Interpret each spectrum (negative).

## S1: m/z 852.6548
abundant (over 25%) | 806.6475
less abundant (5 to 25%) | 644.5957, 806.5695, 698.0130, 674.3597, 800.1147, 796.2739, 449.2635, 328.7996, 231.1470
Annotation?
Unknown. Retention time: 8.5 min. Collision energy 35.

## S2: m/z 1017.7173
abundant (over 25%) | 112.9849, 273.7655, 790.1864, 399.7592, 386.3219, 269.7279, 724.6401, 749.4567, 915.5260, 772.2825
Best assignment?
No annotation. Retention time: 8.7 min. Collision energy 35.

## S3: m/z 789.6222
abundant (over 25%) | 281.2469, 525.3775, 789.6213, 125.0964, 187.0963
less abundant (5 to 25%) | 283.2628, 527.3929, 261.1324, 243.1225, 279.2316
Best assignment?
Tentative composition C48H85O8-. Retention time: 8.6 min. Collision energy 35.
Peak formulas, by exact mass: 789.6213 = precursor; 527.3929 = C30H55O7-; 525.3775 = C30H53O7-; 283.2628 = C18H35O2-; 281.2469 = C18H33O2-; 279.2316 = C18H31O2-; 261.1324 = C12H21O6-; 243.1225 = C12H19O5-; 187.0963 = C9H15O4-; 125.0964 = C8H13O-

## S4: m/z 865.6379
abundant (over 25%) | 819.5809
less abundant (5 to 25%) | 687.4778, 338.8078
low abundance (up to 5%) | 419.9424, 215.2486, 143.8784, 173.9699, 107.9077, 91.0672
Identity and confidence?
Ion formula C47H91N2NaO8P-; adduct and structure open. Another ion of the same compound would help confirm this. Confidence 0.96. Retention time: 8.6 min. Collision energy 35.
Peak formulas, by exact mass: 819.5809 = C46H85NaO8P-

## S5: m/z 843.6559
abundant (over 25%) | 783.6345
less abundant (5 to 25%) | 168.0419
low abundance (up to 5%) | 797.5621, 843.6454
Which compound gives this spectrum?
Lipid SM 41:2;O2 (C46H91N2O6P, [M+HCOO]-); chains and positions are not fixed. Confidence 0.98. Retention time: 8.6 min. Collision energy 35.
Peak formulas, by exact mass: 783.6345 = C45H88N2O6P-; 168.0419 = C4H11NO4P-

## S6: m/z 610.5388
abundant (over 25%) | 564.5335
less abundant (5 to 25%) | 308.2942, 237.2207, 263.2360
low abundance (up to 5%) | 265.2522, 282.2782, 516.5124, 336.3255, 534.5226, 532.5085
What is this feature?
Ion formula C37H72NO5-; adduct and structure open. Class: Sphingolipids. Confidence 1.00. Retention time: 8.6 min. Collision energy 35.
Peak formulas, by exact mass: 564.5335 = C36H70NO3-; 516.5124 = C35H66NO-; 308.2942 = C20H38NO-; 282.2782 = C18H36NO-; 265.2522 = C18H33O-; 263.2360 = C18H31O-; 237.2207 = C16H29O-

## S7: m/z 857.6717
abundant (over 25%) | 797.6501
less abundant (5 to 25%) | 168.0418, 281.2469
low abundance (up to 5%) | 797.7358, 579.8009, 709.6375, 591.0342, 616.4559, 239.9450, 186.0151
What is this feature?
SM 42:2;O2, C47H93N2O6P, [M+HCOO]-; sphingomyelin by its class-specific fragments. Retention time: 8.6 min. Collision energy 35.
Peak formulas, by exact mass: 797.6501 = C46H90N2O6P-; 281.2469 = C18H33O2-; 168.0418 = C4H11NO4P-

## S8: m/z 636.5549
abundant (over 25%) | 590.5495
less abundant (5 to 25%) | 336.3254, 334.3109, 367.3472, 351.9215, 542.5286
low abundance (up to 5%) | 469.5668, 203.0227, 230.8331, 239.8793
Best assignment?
Ion formula C39H74NO5-; adduct and structure open. Class: Fatty Acyls. Confidence 1.00. Retention time: 8.6 min. Collision energy 35.
Peak formulas, by exact mass: 590.5495 = C38H72NO3-; 542.5286 = C37H68NO-; 336.3254 = C22H42NO-; 334.3109 = C22H40NO-

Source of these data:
MS platform: Obitrap ID-X Tribrid
This injection: run type: pooled QC; method: HILIC, negative ESI, metabolomics; material: Bone
Project: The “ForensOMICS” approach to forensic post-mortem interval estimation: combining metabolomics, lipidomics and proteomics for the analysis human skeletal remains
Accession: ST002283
